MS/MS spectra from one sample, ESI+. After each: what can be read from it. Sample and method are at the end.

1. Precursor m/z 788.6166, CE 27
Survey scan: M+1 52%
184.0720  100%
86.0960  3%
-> PC 36:1, C44H86NO8P, [M+H]+; phosphatidylcholine by its class-specific fragments. Only the total of carbons and double bonds is known. Eluted at 13.9 min.
Annotated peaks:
184.0720: C5H15NO4P+

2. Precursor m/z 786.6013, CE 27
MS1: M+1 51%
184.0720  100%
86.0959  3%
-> The ion is C44H85NO8P+. Likely class: Glycerophospholipids. Estimated probability 1.00. Eluted at 13.9 min.
Annotated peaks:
184.0720: C5H15NO4P+

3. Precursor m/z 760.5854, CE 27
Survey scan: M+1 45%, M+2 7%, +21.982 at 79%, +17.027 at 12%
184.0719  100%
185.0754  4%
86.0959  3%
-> Likely formula C42H82NO8P ([M+H]+, ion C42H83NO8P+). Likely class: Glycerophospholipids. Estimated probability 0.94. Eluted at 14.0 min.
Annotated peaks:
184.0719: C5H15NO4P+

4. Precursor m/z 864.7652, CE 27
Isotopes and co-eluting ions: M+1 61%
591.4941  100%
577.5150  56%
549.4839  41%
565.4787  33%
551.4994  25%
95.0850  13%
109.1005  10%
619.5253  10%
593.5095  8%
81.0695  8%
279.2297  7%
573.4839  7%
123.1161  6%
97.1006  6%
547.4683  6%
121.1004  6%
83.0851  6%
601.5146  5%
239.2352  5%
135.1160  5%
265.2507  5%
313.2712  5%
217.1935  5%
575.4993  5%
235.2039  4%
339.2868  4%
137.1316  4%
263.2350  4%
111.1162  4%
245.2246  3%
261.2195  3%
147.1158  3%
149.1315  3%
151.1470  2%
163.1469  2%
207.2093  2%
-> Ion formula probably C53H102NO7+. Eluted at 14.0 min.
Annotated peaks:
81.0695: C6H9+
83.0851: C6H11+
95.0850: C7H11+
97.1006: C7H13+
109.1005: C8H13+
121.1004: C9H13+
123.1161: C9H15+
135.1160: C10H15+
137.1316: C10H17+
217.1935: C16H25+
235.2039: C16H27O+
239.2352: C16H31O+
265.2507: C18H33O+
279.2297: C18H31O2+
313.2712: C19H37O3+
339.2868: C21H39O3+
547.4683: C35H63O4+
549.4839: C35H65O4+
551.4994: C35H67O4+
565.4787: C35H65O5+
575.4993: C37H67O4+
577.5150: C37H69O4+
591.4941: C37H67O5+
593.5095: C37H69O5+
619.5253: C39H71O5+

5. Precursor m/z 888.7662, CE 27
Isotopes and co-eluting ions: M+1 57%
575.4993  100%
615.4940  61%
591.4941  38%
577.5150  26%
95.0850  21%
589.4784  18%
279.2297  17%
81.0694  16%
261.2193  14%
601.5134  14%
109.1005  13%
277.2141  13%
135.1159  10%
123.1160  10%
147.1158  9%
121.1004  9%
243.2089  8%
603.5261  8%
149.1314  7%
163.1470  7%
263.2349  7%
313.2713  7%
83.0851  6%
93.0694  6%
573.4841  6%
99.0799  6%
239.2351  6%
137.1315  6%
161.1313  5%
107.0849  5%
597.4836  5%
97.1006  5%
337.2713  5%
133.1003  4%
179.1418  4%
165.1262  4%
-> Ion formula probably C55H102NO7+. Eluted at 14.0 min.
Annotated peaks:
81.0694: C6H9+
83.0851: C6H11+
93.0694: C7H9+
95.0850: C7H11+
97.1006: C7H13+
99.0799: C6H11O+
107.0849: C8H11+
109.1005: C8H13+
121.1004: C9H13+
123.1160: C9H15+
133.1003: C10H13+
135.1159: C10H15+
137.1315: C10H17+
147.1158: C11H15+
149.1314: C11H17+
161.1313: C12H17+
163.1470: C12H19+
179.1418: C12H19O+
239.2351: C16H31O+
243.2089: C18H27+
261.2193: C18H29O+
263.2349: C18H31O+
277.2141: C18H29O2+
279.2297: C18H31O2+
313.2713: C19H37O3+
337.2713: C21H37O3+
573.4841: C37H65O4+
575.4993: C37H67O4+
577.5150: C37H69O4+
589.4784: C37H65O5+
591.4941: C37H67O5+
601.5134: C39H69O4+
603.5261: C39H71O4+
615.4940: C39H67O5+

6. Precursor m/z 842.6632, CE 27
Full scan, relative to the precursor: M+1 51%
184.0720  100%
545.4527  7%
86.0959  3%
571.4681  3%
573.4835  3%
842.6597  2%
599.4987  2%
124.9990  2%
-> [M+H]+ of PC 40:2, C48H92NO8P (rule-based lipid annotation). Eluted at 14.0 min.
Annotated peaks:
184.0720: C5H15NO4P+
545.4527: C35H61O4+
842.6597: C48H93NO8P+ (precursor)

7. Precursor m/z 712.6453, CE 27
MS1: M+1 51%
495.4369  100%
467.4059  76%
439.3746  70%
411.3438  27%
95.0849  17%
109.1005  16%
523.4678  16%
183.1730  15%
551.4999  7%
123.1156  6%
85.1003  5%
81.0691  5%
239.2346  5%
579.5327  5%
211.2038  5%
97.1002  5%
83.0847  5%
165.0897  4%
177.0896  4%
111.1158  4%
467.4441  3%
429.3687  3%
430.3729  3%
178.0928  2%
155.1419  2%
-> [M+NH4]+ of TG 40:0, C43H82O6 (rule-based lipid annotation). Eluted at 14.0 min.
Annotated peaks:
81.0691: C6H9+
83.0847: C6H11+
85.1003: C6H13+
95.0849: C7H11+
97.1002: C7H13+
109.1005: C8H13+
123.1156: C9H15+
183.1730: C12H23O+
211.2038: C14H27O+
239.2346: C16H31O+
411.3438: C25H47O4+
439.3746: C27H51O4+
467.4059: C29H55O4+
495.4369: C31H59O4+
523.4678: C33H63O4+
551.4999: C35H67O4+
579.5327: C37H71O4+

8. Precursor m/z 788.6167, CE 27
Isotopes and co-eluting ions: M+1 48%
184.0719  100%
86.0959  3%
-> Likely formula C44H86NO8P ([M+H]+, ion C44H87NO8P+). Likely class: Glycerophospholipids. Estimated probability 0.99. Eluted at 14.1 min.
Annotated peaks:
184.0719: C5H15NO4P+

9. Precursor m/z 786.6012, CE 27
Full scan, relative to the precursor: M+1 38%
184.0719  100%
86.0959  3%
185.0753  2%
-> The ion is C44H85NO8P+. Likely class: Glycerophospholipids. Estimated probability 1.00. Eluted at 14.1 min.
Annotated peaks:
184.0719: C5H15NO4P+

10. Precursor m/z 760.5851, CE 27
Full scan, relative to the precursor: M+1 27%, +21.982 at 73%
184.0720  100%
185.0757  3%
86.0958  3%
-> Likely formula C42H82NO8P ([M+H]+, ion C42H83NO8P+). Likely class: Glycerophospholipids. Estimated probability 0.94. Eluted at 14.1 min.
Annotated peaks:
184.0720: C5H15NO4P+

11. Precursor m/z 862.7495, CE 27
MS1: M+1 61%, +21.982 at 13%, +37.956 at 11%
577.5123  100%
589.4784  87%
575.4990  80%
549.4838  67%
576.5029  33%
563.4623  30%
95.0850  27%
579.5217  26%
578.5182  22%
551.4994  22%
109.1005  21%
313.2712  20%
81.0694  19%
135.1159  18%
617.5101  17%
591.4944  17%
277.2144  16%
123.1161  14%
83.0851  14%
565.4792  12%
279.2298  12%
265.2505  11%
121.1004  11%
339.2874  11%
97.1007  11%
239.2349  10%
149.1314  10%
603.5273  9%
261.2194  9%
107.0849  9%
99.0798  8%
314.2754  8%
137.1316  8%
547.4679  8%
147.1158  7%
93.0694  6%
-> The ion is C53H100NO7+. Likely class: Glycerolipids. Estimated probability 0.98. Eluted at 14.1 min.
Annotated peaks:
81.0694: C6H9+
83.0851: C6H11+
93.0694: C7H9+
95.0850: C7H11+
97.1007: C7H13+
99.0798: C6H11O+
107.0849: C8H11+
109.1005: C8H13+
121.1004: C9H13+
123.1161: C9H15+
135.1159: C10H15+
137.1316: C10H17+
147.1158: C11H15+
149.1314: C11H17+
239.2349: C16H31O+
261.2194: C18H29O+
265.2505: C18H33O+
277.2144: C18H29O2+
279.2298: C18H31O2+
313.2712: C19H37O3+
339.2874: C21H39O3+
547.4679: C35H63O4+
549.4838: C35H65O4+
551.4994: C35H67O4+
563.4623: C35H63O5+
565.4792: C35H65O5+
575.4990: C37H67O4+
577.5123: C37H69O4+
589.4784: C37H65O5+
591.4944: C37H67O5+
603.5273: C39H71O4+
617.5101: C39H69O5+

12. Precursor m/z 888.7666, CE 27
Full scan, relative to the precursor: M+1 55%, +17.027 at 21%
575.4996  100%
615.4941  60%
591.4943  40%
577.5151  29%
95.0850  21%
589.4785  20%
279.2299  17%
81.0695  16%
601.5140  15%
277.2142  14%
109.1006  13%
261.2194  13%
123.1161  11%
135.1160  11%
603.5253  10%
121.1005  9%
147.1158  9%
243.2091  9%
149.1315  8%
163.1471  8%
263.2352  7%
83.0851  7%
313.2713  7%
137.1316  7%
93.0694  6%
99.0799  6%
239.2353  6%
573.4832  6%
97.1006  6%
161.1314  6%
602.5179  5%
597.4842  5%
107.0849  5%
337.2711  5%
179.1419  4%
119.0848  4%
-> Ion formula probably C55H102NO7+. Eluted at 14.1 min.
Annotated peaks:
81.0695: C6H9+
83.0851: C6H11+
93.0694: C7H9+
95.0850: C7H11+
97.1006: C7H13+
99.0799: C6H11O+
107.0849: C8H11+
109.1006: C8H13+
119.0848: C9H11+
121.1005: C9H13+
123.1161: C9H15+
135.1160: C10H15+
137.1316: C10H17+
147.1158: C11H15+
149.1315: C11H17+
161.1314: C12H17+
163.1471: C12H19+
179.1419: C12H19O+
239.2353: C16H31O+
243.2091: C18H27+
261.2194: C18H29O+
263.2352: C18H31O+
277.2142: C18H29O2+
279.2299: C18H31O2+
313.2713: C19H37O3+
337.2711: C21H37O3+
573.4832: C37H65O4+
575.4996: C37H67O4+
577.5151: C37H69O4+
589.4785: C37H65O5+
591.4943: C37H67O5+
601.5140: C39H69O4+
615.4941: C39H67O5+

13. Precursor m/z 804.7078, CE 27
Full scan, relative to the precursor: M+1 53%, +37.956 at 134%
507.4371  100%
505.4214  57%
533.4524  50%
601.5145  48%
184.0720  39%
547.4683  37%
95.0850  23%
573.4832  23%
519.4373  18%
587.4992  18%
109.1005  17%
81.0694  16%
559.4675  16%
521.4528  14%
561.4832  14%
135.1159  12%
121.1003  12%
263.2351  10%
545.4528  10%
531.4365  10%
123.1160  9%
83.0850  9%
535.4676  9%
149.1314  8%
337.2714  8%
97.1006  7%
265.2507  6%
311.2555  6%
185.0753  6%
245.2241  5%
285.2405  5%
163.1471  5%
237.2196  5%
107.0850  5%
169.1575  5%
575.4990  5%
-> triacylglycerol; TG 47:3; C50H90O6; [M+NH4]+. Eluted at 14.1 min.
Annotated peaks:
81.0694: C6H9+
83.0850: C6H11+
95.0850: C7H11+
97.1006: C7H13+
107.0850: C8H11+
109.1005: C8H13+
121.1003: C9H13+
123.1160: C9H15+
135.1159: C10H15+
149.1314: C11H17+
163.1471: C12H19+
169.1575: C11H21O+
237.2196: C16H29O+
245.2241: C18H29+
263.2351: C18H31O+
265.2507: C18H33O+
285.2405: C17H33O3+
311.2555: C19H35O3+
337.2714: C21H37O3+
505.4214: C32H57O4+
507.4371: C32H59O4+
519.4373: C33H59O4+
521.4528: C33H61O4+
531.4365: C34H59O4+
533.4524: C34H61O4+
535.4676: C34H63O4+
545.4528: C35H61O4+
547.4683: C35H63O4+
559.4675: C36H63O4+
561.4832: C36H65O4+
573.4832: C37H65O4+
575.4990: C37H67O4+
587.4992: C38H67O4+
601.5145: C39H69O4+

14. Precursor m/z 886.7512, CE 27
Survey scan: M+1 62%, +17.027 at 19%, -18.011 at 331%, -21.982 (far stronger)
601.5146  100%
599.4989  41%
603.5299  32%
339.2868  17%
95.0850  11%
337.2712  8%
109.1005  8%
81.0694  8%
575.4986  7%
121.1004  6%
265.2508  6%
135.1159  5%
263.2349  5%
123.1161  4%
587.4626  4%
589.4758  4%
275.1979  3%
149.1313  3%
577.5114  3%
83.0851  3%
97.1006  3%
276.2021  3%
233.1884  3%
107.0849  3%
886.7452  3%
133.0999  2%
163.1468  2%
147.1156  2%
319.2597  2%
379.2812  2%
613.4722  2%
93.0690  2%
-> The ion is C53H101NNaO7+. Another ion of the same compound would help confirm this. Estimated probability 0.96. Eluted at 14.1 min.
Annotated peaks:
81.0694: C6H9+
95.0850: C7H11+
109.1005: C8H13+
121.1004: C9H13+
123.1161: C9H15+
135.1159: C10H15+
587.4626: C35H64NaO5+
599.4989: C37H68NaO4+
886.7452: C53H101NNaO7+ (precursor)

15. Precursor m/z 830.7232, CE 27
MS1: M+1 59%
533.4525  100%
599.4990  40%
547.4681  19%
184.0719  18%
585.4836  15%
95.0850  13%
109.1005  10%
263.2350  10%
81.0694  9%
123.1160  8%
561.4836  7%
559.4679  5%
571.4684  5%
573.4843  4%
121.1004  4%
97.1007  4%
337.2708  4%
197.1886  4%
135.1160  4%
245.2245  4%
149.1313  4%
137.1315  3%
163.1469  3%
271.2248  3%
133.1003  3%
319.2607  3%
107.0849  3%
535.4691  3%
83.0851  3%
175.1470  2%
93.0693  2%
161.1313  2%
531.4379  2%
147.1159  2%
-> Lipid: TG 49:4 (C52H92O6, [M+NH4]+). Eluted at 14.2 min.
Annotated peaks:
81.0694: C6H9+
95.0850: C7H11+
109.1005: C8H13+
121.1004: C9H13+
123.1160: C9H15+
263.2350: C18H31O+
533.4525: C34H61O4+
547.4681: C35H63O4+
559.4679: C36H63O4+
561.4836: C36H65O4+
571.4684: C37H63O4+
573.4843: C37H65O4+
585.4836: C38H65O4+
599.4990: C39H67O4+

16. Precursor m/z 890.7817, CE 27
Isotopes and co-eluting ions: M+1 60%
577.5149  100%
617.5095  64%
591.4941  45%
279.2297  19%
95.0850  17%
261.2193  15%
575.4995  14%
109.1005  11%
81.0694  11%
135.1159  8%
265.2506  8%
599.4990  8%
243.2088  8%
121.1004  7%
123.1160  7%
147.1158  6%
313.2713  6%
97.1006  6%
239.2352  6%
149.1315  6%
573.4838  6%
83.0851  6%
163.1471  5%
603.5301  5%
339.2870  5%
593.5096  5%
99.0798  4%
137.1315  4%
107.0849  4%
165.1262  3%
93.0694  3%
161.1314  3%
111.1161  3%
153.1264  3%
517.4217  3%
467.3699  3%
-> Tentative: TG 52:3;O (C55H100O7, [M+NH4]+). (triacylglycerol). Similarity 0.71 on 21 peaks. Eluted at 14.2 min.
Annotated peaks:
81.0694: C6H9+
95.0850: C7H11+
109.1005: C8H13+
121.1004: C9H13+
135.1159: C10H15+
153.1264: C10H17O+
239.2352: C16H31O+
243.2088: C18H27+
265.2506: C18H33O+
279.2297: C18H31O2+
313.2713: C19H37O3+
339.2870: C21H39O3+
573.4838: C37H65O4+
575.4995: C37H67O4+
577.5149: C37H69O4+
603.5301: C39H71O4+
617.5095: C39H69O5+

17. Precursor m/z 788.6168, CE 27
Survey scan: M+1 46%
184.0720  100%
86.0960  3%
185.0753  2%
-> Likely formula C44H86NO8P ([M+H]+, ion C44H87NO8P+). Likely class: Glycerophospholipids. Estimated probability 0.99. Eluted at 14.2 min.
Annotated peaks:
184.0720: C5H15NO4P+

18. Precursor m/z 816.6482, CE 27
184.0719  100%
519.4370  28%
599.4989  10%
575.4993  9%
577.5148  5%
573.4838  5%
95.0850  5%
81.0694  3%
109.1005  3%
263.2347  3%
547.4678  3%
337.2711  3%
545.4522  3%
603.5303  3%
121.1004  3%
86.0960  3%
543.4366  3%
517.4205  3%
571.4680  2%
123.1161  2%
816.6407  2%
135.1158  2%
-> [M+H]+ of PC 38:1, C46H90NO8P. Estimated probability 0.93. Eluted at 14.2 min.
Annotated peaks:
95.0850: C7H11+
184.0719: C5H15NO4P+
519.4370: C33H59O4+
575.4993: C37H67O4+
577.5148: C37H69O4+
816.6407: C46H91NO8P+ (precursor)

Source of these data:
Species: Helicoverpa armigera
Instrument: Thermo Fusion Tribrid Orbitrap
Sample metadata: method: positive mode; time: late response (48 h); material: whole larvae; treatment: artificial diet (control); medium: artificial diet; sample source: Late
Dataset: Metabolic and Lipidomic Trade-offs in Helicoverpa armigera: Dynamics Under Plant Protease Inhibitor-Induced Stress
